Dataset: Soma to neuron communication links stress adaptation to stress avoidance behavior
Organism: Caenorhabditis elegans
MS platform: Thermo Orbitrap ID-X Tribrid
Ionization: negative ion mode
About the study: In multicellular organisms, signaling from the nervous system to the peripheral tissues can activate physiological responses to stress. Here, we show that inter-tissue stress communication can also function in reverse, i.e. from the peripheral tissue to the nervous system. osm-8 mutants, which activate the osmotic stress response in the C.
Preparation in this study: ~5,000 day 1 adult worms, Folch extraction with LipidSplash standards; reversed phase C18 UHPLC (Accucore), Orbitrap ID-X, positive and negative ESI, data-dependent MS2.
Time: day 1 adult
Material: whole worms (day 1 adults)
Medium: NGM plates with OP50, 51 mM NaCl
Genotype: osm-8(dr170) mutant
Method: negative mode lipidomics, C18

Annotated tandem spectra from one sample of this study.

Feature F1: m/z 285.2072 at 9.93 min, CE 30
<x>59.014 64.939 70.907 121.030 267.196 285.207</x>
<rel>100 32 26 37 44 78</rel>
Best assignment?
Fragments: 267.196 C16H27O3-, 121.030 C7H5O2-, 59.014 C2H3O2-. Composition C16H29O4-; not identified further.

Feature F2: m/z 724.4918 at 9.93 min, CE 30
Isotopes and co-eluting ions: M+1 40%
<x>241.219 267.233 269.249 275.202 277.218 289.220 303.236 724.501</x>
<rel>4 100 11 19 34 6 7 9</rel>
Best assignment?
Fragments: 277.218 C18H29O2-, 275.202 C18H27O2-, 269.249 C17H33O2-, 267.233 C17H31O2-. Likely formula C40H72NO8P ([M-H]-, ion C40H71NO8P-). Likely class: Glycerophospholipids.

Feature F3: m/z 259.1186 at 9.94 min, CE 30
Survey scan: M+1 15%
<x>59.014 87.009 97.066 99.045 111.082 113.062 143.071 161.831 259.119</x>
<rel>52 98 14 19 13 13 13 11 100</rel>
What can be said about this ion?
Fragment formulas: 99.045 C5H7O2-, 87.009 C3H3O3-, 59.014 C2H3O2-. Composition C12H19O6-; not identified further.

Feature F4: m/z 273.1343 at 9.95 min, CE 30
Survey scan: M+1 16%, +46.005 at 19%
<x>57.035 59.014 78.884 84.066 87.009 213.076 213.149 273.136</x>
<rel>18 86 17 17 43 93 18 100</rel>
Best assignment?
Assigned ions: 213.076 C10H13O5-, 87.009 C3H3O3-, 59.014 C2H3O2-, 57.035 C3H5O-. Composition C13H21O6-; not identified further.

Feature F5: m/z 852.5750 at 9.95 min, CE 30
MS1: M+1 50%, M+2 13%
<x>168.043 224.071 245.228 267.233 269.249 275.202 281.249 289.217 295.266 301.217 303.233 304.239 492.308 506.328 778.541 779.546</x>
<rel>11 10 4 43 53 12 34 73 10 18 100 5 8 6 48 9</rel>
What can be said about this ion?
Fragment formulas: 778.541 C44H77NO8P-, 303.233 C20H31O2-, 289.217 C19H29O2-, 281.249 C18H33O2-, 269.249 C17H33O2-, 267.233 C17H31O2-. Fragments are those of a phosphatidylcholine. Mass fits PC 37:5, C45H80NO8P, as [M+CH3COO]-.

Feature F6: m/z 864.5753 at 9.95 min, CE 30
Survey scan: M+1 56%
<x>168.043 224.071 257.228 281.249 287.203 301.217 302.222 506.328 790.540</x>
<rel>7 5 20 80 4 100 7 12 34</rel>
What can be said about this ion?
Peaks explained: 301.217 C20H29O2-, 281.249 C18H33O2-. [M+CH3COO]- of PC 18:1_20:5, C46H80NO8P (rule-based lipid annotation).

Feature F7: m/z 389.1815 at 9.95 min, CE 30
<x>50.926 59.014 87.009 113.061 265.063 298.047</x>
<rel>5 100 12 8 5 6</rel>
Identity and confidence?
Fragment formulas: 113.061 C6H9O2-, 87.009 C3H3O3-, 59.014 C2H3O2-. Composition C18H29O9-; not identified further.

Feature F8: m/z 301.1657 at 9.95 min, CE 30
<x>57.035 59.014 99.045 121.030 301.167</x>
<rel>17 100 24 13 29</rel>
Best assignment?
Assigned ions: 121.030 C7H5O2-, 99.045 C5H7O2-, 59.014 C2H3O2-, 57.035 C3H5O-. Composition C15H25O6-; not identified further.

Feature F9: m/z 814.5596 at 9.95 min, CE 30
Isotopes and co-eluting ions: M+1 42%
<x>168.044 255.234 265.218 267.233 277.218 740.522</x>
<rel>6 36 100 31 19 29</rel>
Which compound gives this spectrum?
Fragments: 265.218 C17H29O2-, 255.234 C16H31O2-. PC 34:3, C42H78NO8P, [M+CH3COO]-; phosphatidylcholine by its class-specific fragments.

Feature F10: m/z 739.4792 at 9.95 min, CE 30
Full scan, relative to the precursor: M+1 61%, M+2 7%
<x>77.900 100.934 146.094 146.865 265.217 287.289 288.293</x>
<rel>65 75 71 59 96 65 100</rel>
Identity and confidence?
Unassigned.

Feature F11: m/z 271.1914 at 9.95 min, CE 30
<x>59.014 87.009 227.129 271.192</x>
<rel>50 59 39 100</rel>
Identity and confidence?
Peaks explained: 227.129 C12H19O4-, 87.009 C3H3O3-, 59.014 C2H3O2-. Composition C15H27O4-; not identified further.

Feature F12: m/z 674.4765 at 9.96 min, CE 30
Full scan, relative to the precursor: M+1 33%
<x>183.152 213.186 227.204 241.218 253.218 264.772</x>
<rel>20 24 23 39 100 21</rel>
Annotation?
Main product ions: 253.218 C16H29O2-, 241.218 C15H29O2-, 213.186 C13H25O2-. Likely formula C36H70NO8P ([M-H]-, ion C36H69NO8P-).
